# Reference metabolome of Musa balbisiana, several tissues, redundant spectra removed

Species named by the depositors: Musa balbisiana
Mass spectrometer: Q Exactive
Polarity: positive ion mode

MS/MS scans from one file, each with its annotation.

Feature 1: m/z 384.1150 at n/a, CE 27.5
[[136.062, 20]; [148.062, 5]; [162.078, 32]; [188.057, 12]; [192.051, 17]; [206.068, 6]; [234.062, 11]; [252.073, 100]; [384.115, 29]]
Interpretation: S-N6-succinyladenosine, C14H17N5O8, [M+H]+, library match (level 2). SMILES O=C(O)CC(Nc1ncnc2c1ncn2C1OC(CO)C(O)C1O)C(=O)O.
Annotated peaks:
384.115 C14H18N5O8+ (precursor)
252.073 C9H10N5O4+ (piece *n1cnc2c(NC(CC(=O)O)C(=O)O)ncnc21)
206.068 C8H8N5O2+
162.078 C7H8N5+
136.062 C5H6N5+ protonated adenine

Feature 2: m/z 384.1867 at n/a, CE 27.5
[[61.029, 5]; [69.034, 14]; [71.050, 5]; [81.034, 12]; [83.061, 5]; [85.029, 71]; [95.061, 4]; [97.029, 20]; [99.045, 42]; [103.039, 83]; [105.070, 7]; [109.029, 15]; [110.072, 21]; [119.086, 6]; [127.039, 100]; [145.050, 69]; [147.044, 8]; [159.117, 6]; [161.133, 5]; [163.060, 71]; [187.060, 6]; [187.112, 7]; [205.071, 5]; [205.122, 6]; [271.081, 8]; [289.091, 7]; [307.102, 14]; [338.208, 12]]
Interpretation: Likely formula C15H26O10 ([M+NH4]+, ion C15H30NO10+). Class: Saccharolipids. (p = 0.97).
Annotated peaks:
289.091 C12H17O8+ (loss of C3H13NO2)
271.081 C12H15O7+
205.122 C13H17O2+
205.071 C8H13O6+
187.112 C13H15O+
187.060 C8H11O5+
163.060 C6H11O5+
161.133 C12H17+
159.117 C12H15+
147.044 C9H7O2+
145.050 C6H9O4+
127.039 C6H7O3+
119.086 C9H11+
109.029 C6H5O2+
105.070 C8H9+
103.039 C4H7O3+
99.045 C5H7O2+
97.029 C5H5O2+
85.029 C4H5O2+
81.034 C5H5O+
71.050 C4H7O+
69.034 C4H5O+
61.029 C2H5O2+
Structure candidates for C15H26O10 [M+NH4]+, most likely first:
CC(C)OC1OC(COC(=O)CC(C)(O)CC(=O)O)C(O)C(O)C1O (22%)
CC(C)OC1OC(CO)C(OC(=O)CC(C)(O)CC(=O)O)C(O)C1O (13%)
something else (65%)

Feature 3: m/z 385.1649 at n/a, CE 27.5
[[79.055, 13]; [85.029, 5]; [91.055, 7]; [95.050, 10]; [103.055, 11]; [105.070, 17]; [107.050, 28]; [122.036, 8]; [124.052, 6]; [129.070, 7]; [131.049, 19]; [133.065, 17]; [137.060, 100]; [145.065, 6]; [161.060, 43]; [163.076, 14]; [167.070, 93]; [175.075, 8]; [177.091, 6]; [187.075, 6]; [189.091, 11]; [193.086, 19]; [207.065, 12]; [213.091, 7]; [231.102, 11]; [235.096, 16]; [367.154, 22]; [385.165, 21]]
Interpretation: Ion formula C22H25O6+; adduct and structure open. (p = 0.99).
Annotated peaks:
385.165 C22H25O6+ (precursor)
367.154 C22H23O5+ (loss of H2O)
235.096 C13H15O4+
231.102 C14H15O3+
213.091 C14H13O2+
207.065 C11H11O4+
193.086 C11H13O3+
189.091 C12H13O2+
187.075 C12H11O2+
177.091 C11H13O2+
175.075 C11H11O2+
167.070 C9H11O3+
163.076 C10H11O2+
161.060 C10H9O2+
145.065 C10H9O+
137.060 C8H9O2+
133.065 C9H9O+
131.049 C9H7O+
129.070 C10H9+
107.050 C7H7O+
105.070 C8H9+
103.055 C8H7+
95.050 C6H7O+
91.055 C7H7+
85.029 C4H5O2+
79.055 C6H7+

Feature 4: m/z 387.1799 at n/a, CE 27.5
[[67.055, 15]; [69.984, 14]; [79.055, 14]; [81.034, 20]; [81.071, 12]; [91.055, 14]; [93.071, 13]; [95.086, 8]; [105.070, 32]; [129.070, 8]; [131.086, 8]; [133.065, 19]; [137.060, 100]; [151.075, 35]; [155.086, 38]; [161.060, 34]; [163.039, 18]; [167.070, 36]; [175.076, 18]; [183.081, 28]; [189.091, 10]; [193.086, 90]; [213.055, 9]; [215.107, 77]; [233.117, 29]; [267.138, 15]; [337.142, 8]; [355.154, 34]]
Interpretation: Best ion formula, uncertain: C22H27O6+. (p = 0.87).
Annotated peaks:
355.154 C21H23O5+ (loss of CH4O)
267.138 C18H19O2+
215.107 C14H15O2+
213.055 C13H9O3+
193.086 C11H13O3+
189.091 C12H13O2+
183.081 C13H11O+
175.076 C11H11O2+
167.070 C9H11O3+
163.039 C9H7O3+
161.060 C10H9O2+
155.086 C12H11+
151.075 C9H11O2+
137.060 C8H9O2+
133.065 C9H9O+
131.086 C10H11+
129.070 C10H9+
105.070 C8H9+
95.086 C7H11+
93.071 C7H9+
91.055 C7H7+
81.071 C6H9+
81.034 C5H5O+
79.055 C6H7+
67.055 C5H7+

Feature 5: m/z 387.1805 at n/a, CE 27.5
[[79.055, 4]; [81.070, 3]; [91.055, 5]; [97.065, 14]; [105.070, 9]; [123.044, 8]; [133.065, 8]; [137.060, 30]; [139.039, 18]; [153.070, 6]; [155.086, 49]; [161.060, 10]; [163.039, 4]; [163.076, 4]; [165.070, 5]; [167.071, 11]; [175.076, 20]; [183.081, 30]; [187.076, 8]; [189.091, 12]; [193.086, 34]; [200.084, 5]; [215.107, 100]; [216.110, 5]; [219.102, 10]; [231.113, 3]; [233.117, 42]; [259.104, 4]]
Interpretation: Ion formula C22H27O6+; adduct and structure open. (p = 0.91).
Annotated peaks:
233.117 C14H17O3+
219.102 C13H15O3+
215.107 C14H15O2+
193.086 C11H13O3+
189.091 C12H13O2+
187.076 C12H11O2+
183.081 C13H11O+
175.076 C11H11O2+
167.071 C9H11O3+
165.070 C13H9+
163.039 C9H7O3+
161.060 C10H9O2+
155.086 C12H11+
153.070 C12H9+
139.039 C7H7O3+
137.060 C8H9O2+
133.065 C9H9O+
123.044 C7H7O2+
105.070 C8H9+
97.065 C6H9O+
91.055 C7H7+

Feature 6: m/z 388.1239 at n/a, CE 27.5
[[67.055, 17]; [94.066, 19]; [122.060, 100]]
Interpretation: Ion formula C16H22NO10+; adduct and structure open. (p = 0.99).
Annotated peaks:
122.060 C7H8NO+
94.066 C6H8N+
67.055 C5H7+

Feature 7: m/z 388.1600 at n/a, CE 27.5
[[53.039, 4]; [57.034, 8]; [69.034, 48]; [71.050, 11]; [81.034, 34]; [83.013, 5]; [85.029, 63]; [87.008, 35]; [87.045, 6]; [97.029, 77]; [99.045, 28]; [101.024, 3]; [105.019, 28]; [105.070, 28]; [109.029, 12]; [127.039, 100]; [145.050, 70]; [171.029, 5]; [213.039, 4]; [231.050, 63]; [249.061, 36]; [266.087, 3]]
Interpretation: Likely formula C17H22O9 ([M+NH4]+, ion C17H26NO9+). Class: Organooxygen compounds. (p = 0.99).
Annotated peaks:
249.061 C9H13O8+
231.050 C9H11O7+
171.029 C7H7O5+
145.050 C6H9O4+
127.039 C6H7O3+
109.029 C6H5O2+
105.070 C8H9+
105.019 C3H5O4+
99.045 C5H7O2+
97.029 C5H5O2+
87.045 C4H7O2+
87.008 C3H3O3+
85.029 C4H5O2+
83.013 C4H3O2+
81.034 C5H5O+
71.050 C4H7O+
69.034 C4H5O+
57.034 C3H5O+
Structure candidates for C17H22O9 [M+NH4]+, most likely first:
O=C(O)CC(=O)OCC1OC(OCCc2ccccc2)C(O)C(O)C1O (in silico) (19%)
something else (81%)

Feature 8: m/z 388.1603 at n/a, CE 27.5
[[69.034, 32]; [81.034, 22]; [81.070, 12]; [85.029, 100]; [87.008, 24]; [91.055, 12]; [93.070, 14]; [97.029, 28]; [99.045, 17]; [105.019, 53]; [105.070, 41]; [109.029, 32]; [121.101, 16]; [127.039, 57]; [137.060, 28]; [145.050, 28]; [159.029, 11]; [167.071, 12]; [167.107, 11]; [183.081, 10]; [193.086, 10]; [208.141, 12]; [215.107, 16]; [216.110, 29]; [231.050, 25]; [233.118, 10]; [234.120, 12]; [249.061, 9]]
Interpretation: Likely formula C17H22O9 ([M+NH4]+, ion C17H26NO9+). Class: Organooxygen compounds. (p = 0.92).
Annotated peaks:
249.061 C9H13O8+
233.118 C14H17O3+
231.050 C9H11O7+
215.107 C14H15O2+
193.086 C11H13O3+
183.081 C13H11O+
167.107 C10H15O2+
167.071 C9H11O3+
159.029 C6H7O5+
145.050 C6H9O4+
137.060 C8H9O2+
127.039 C6H7O3+
121.101 C9H13+
109.029 C6H5O2+
105.070 C8H9+
105.019 C3H5O4+
99.045 C5H7O2+
97.029 C5H5O2+
93.070 C7H9+
91.055 C7H7+
87.008 C3H3O3+
85.029 C4H5O2+
81.070 C6H9+
81.034 C5H5O+
69.034 C4H5O+
Structure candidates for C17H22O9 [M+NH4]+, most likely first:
O=C(O)CC(=O)OCC1OC(OCCc2ccccc2)C(O)C(O)C1O (in silico) (15%)
something else (85%)

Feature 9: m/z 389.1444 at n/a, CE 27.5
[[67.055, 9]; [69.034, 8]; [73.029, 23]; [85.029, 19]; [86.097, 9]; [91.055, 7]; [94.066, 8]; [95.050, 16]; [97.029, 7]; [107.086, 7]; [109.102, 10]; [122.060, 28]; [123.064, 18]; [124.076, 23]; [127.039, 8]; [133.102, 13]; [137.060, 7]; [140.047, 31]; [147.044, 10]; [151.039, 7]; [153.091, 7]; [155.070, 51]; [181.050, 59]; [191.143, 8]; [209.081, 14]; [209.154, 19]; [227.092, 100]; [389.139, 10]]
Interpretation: Likely formula C17H24O10 ([M+H]+, ion C17H25O10+). (p = 0.96).
Annotated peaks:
227.092 C11H15O5+
209.154 C13H21O2+
209.081 C11H13O4+
191.143 C13H19O+
181.050 C9H9O4+
155.070 C8H11O3+
153.091 C9H13O2+
151.039 C8H7O3+
147.044 C9H7O2+
140.047 C7H8O3+•
137.060 C8H9O2+
133.102 C10H13+
127.039 C6H7O3+
109.102 C8H13+
107.086 C8H11+
97.029 C5H5O2+
95.050 C6H7O+
91.055 C7H7+
85.029 C4H5O2+
73.029 C3H5O2+
69.034 C4H5O+
67.055 C5H7+
Structure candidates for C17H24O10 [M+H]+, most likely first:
COc1cc(C(=O)CCOC2OC(CO)C(O)C(O)C2O)cc(OC)c1O (43%)
something else (57%)

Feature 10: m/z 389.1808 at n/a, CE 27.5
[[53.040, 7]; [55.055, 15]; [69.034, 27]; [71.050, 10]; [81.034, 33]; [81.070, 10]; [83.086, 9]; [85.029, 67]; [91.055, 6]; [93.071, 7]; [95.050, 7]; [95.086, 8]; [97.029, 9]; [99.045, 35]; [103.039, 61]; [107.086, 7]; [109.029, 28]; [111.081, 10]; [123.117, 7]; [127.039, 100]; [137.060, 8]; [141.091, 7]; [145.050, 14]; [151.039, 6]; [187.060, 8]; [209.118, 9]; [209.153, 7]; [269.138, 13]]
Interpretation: Ion formula C18H29O9+; adduct and structure open. (p = 0.98).
Annotated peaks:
269.138 C14H21O5+
209.118 C12H17O3+
187.060 C8H11O5+
151.039 C8H7O3+
145.050 C6H9O4+
141.091 C8H13O2+
137.060 C8H9O2+
127.039 C6H7O3+
123.117 C9H15+
111.081 C7H11O+
109.029 C6H5O2+
107.086 C8H11+
103.039 C4H7O3+
99.045 C5H7O2+
97.029 C5H5O2+
95.086 C7H11+
95.050 C6H7O+
93.071 C7H9+
91.055 C7H7+
85.029 C4H5O2+
83.086 C6H11+
81.070 C6H9+
81.034 C5H5O+
71.050 C4H7O+
69.034 C4H5O+
55.055 C4H7+
53.040 C4H5+

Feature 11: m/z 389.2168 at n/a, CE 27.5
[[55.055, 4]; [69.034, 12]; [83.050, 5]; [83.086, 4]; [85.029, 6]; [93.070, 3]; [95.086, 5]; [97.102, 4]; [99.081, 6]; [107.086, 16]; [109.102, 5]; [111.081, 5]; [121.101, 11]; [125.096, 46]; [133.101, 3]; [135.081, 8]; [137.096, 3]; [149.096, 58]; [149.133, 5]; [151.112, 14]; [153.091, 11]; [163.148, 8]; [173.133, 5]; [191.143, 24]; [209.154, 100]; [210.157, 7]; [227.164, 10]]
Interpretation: Likely formula C19H32O8 ([M+H]+, ion C19H33O8+). Class: Fatty Acyls. (p = 0.97).
Annotated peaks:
227.164 C13H23O3+
209.154 C13H21O2+
191.143 C13H19O+
173.133 C13H17+
163.148 C12H19+
153.091 C9H13O2+
151.112 C10H15O+
149.133 C11H17+
149.096 C10H13O+
135.081 C9H11O+
125.096 C8H13O+
121.101 C9H13+
111.081 C7H11O+
109.102 C8H13+
107.086 C8H11+
99.081 C6H11O+
97.102 C7H13+
95.086 C7H11+
85.029 C4H5O2+
83.050 C5H7O+
69.034 C4H5O+
55.055 C4H7+

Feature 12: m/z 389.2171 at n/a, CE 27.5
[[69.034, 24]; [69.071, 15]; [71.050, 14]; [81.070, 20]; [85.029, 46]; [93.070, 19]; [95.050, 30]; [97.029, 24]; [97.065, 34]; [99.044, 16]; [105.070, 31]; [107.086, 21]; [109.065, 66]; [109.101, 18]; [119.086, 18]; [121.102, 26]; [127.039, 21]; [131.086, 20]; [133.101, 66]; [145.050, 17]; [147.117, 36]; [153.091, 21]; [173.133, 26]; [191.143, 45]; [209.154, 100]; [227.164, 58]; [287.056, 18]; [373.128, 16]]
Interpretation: Likely formula C19H32O8 ([M+H]+, ion C19H33O8+). (p = 0.93).
Annotated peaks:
227.164 C13H23O3+
209.154 C13H21O2+
191.143 C13H19O+
173.133 C13H17+
153.091 C9H13O2+
147.117 C11H15+
145.050 C6H9O4+
133.101 C10H13+
131.086 C10H11+
127.039 C6H7O3+
121.102 C9H13+
119.086 C9H11+
109.101 C8H13+
109.065 C7H9O+
107.086 C8H11+
105.070 C8H9+
99.044 C5H7O2+
97.065 C6H9O+
97.029 C5H5O2+
95.050 C6H7O+
93.070 C7H9+
85.029 C4H5O2+
81.070 C6H9+
71.050 C4H7O+
69.071 C5H9+
69.034 C4H5O+

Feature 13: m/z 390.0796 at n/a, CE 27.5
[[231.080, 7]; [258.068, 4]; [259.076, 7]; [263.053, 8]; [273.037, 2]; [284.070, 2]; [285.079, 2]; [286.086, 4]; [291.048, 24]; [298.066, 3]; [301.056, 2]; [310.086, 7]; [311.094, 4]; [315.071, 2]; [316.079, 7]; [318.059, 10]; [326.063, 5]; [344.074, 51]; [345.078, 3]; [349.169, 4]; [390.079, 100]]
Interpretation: Formula only (level 4): ion C22H16NO4S+; adduct uncertain.
Annotated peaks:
390.079 C22H16NO4S+ (precursor)
344.074 C21H14NO2S+ (loss of CH2O2)
326.063 C21H12NOS+ (loss of CH2O2 + H2O)
318.059 C19H12NO2S+ (loss of C3H4O2)
316.079 C20H14NOS+ (loss of C2H2O3)
310.086 C21H12NO2+ (loss of CH4O2S)
291.048 C18H11O2S+ (loss of C4H5NO2)
286.086 C19H12NO2+
284.070 C19H10NO2+
263.053 C17H11OS+
259.076 C18H11O2+
231.080 C17H11O+

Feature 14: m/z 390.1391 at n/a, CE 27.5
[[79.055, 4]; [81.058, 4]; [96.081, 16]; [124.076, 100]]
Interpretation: Ion formula C16H24NO10+; adduct and structure open. (p = 0.95).
Annotated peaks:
124.076 C7H10NO+
96.081 C6H10N+
79.055 C6H7+

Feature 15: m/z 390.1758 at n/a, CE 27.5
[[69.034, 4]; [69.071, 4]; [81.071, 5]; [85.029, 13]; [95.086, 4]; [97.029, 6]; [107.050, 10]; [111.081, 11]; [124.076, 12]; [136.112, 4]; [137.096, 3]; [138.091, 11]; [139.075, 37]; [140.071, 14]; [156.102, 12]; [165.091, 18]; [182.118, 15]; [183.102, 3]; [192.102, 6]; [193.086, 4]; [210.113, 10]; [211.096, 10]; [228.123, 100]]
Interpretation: Ion formula C17H28NO9+; adduct and structure open. (p = 0.99).
Annotated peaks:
228.123 C11H18NO4+
211.096 C11H15O4+
210.113 C11H16NO3+
192.102 C11H14NO2+
182.118 C10H16NO2+
165.091 C10H13O2+
156.102 C8H14NO2+
140.071 C7H10NO2+
139.075 C8H11O2+
138.091 C8H12NO+
136.112 C9H14N+
124.076 C7H10NO+
111.081 C7H11O+
107.050 C7H7O+
97.029 C5H5O2+
85.029 C4H5O2+
81.071 C6H9+
69.071 C5H9+
69.034 C4H5O+

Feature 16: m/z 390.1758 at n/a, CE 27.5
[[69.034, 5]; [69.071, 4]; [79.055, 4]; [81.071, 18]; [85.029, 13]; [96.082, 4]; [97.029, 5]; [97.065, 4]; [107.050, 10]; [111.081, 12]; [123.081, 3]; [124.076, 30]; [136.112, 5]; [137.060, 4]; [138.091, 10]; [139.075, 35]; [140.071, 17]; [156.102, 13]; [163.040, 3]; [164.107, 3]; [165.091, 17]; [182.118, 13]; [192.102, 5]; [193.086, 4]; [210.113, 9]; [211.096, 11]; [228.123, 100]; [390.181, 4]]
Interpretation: Ion formula C17H28NO9+; adduct and structure open. (p = 0.99).
Annotated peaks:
390.181 C17H28NO9+ (precursor)
228.123 C11H18NO4+
211.096 C11H15O4+
210.113 C11H16NO3+
193.086 C11H13O3+
192.102 C11H14NO2+
182.118 C10H16NO2+
165.091 C10H13O2+
156.102 C8H14NO2+
140.071 C7H10NO2+
139.075 C8H11O2+
138.091 C8H12NO+
136.112 C9H14N+
124.076 C7H10NO+
111.081 C7H11O+
107.050 C7H7O+
97.029 C5H5O2+
85.029 C4H5O2+
81.071 C6H9+
79.055 C6H7+
69.071 C5H9+
69.034 C4H5O+

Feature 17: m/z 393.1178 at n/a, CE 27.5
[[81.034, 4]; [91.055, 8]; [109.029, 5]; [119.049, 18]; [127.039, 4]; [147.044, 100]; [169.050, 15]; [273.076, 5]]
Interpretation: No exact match. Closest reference: [4-acetyloxy-2,5-dihydroxy-6-(hydroxymethyl)oxan-3-yl] (E)-3-(4-hydroxyphenyl)prop-2-enoate, CC(=O)OC1C(O)C(CO)OC(O)C1OC(=O)C=Cc1ccc(O)cc1 ([M+H-H2O]+ 351.1074), shifted by +42.0106 (+C2H2O). Ion formula C19H21O9+. The formula is firmer than the structure.
Annotated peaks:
273.076 C15H13O5+
169.050 C8H9O4+
147.044 C9H7O2+
127.039 C6H7O3+
119.049 C8H7O+
109.029 C6H5O2+
91.055 C7H7+
81.034 C5H5O+

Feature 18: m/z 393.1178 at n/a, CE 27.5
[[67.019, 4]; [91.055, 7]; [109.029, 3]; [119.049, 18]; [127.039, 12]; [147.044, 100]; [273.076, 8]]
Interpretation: Best ion formula, uncertain: C19H21O9+. (p = 0.83).
Annotated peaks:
273.076 C15H13O5+
147.044 C9H7O2+
127.039 C6H7O3+
119.049 C8H7O+
91.055 C7H7+
67.019 C4H3O+

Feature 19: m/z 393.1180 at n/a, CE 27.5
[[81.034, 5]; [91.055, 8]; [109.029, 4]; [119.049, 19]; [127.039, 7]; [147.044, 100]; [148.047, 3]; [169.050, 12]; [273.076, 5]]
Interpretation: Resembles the [M+H-H2O]+ spectrum of [4-acetyloxy-2,5-dihydroxy-6-(hydroxymethyl)oxan-3-yl] (E)-3-(4-hydroxyphenyl)prop-2-enoate (CC(=O)OC1C(O)C(CO)OC(O)C1OC(=O)C=Cc1ccc(O)cc1, m/z 351.1074); the precursor differs by +C2H2O. Ion formula C19H21O9+. Treat the relationship as a lead only.
Annotated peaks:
273.076 C15H13O5+
169.050 C8H9O4+
147.044 C9H7O2+
127.039 C6H7O3+
119.049 C8H7O+
109.029 C6H5O2+
91.055 C7H7+
81.034 C5H5O+

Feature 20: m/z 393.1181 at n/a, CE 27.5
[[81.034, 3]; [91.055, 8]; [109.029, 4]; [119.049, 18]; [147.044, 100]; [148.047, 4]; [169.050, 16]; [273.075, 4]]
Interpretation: Best ion formula, uncertain: C19H21O9+. (p = 0.83).
Annotated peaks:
169.050 C8H9O4+
147.044 C9H7O2+
119.049 C8H7O+
91.055 C7H7+

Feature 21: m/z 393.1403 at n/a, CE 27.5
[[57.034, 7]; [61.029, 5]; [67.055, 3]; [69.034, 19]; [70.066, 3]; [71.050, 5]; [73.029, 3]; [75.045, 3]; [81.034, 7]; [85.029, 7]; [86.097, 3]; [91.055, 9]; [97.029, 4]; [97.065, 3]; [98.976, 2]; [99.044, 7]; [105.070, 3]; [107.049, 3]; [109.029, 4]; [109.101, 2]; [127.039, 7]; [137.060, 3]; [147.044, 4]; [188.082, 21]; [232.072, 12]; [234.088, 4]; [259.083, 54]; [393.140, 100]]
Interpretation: Likely formula C17H20N4O7 ([M+H]+, ion C17H21N4O7+). Class: Pteridines and derivatives. (p = 0.94).
Annotated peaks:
393.140 C17H21N4O7+ (precursor)
234.088 C11H12N3O3+
232.072 C11H10N3O3+
188.082 C10H10N3O+
147.044 C9H7O2+
137.060 C8H9O2+
127.039 C6H7O3+
109.101 C8H13+
109.029 C6H5O2+
107.049 C7H7O+
105.070 C8H9+
99.044 C5H7O2+
97.065 C6H9O+
97.029 C5H5O2+
91.055 C7H7+
86.097 C5H12N+
85.029 C4H5O2+
81.034 C5H5O+
75.045 C3H7O2+
73.029 C3H5O2+
71.050 C4H7O+
70.066 C4H8N+
69.034 C4H5O+
67.055 C5H7+
61.029 C2H5O2+
57.034 C3H5O+
Structure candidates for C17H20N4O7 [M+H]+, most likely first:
Cc1cc2c(nc3c(=O)[nH]c(=O)nc-3n2CC(O)C(O)C(O)CO)c(O)c1C (in silico) (12%)
COc1cc2c(cc1C)nc1c(=O)[nH]c(=O)nc-1n2CC(O)C(O)C(O)CO (5%)
Cc1cc2nc3c(=O)[nH]c(=O)nc-3n(CC(O)C(O)C(O)CO)c2cc1CO (4%)
Cc1cc2nc3c(=O)[nH]c(=O)nc-3n(CC(O)C(O)C(O)CO)c2c(O)c1C (in silico) (4%)
something else (75%)

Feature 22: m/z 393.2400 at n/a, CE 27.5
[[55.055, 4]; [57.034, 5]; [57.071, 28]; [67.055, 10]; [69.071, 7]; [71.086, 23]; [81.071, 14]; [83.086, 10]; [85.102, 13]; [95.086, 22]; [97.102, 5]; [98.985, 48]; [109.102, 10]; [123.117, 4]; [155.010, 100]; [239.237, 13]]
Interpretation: Ion formula C19H38O6P+; adduct and structure open. Class: Glycerophospholipids. (p = 1.00).
Annotated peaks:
239.237 C16H31O+
155.010 C3H8O5P+
123.117 C9H15+
109.102 C8H13+
98.985 H4O4P+
97.102 C7H13+
95.086 C7H11+
85.102 C6H13+
83.086 C6H11+
81.071 C6H9+
71.086 C5H11+
69.071 C5H9+
67.055 C5H7+
57.071 C4H9+
57.034 C3H5O+
Structure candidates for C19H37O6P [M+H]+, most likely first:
CPA(16:0/0:0), CCCCCCCCCCCCCCCC(=O)OCC1COP(=O)(O)O1 (30%)
something else (70%)
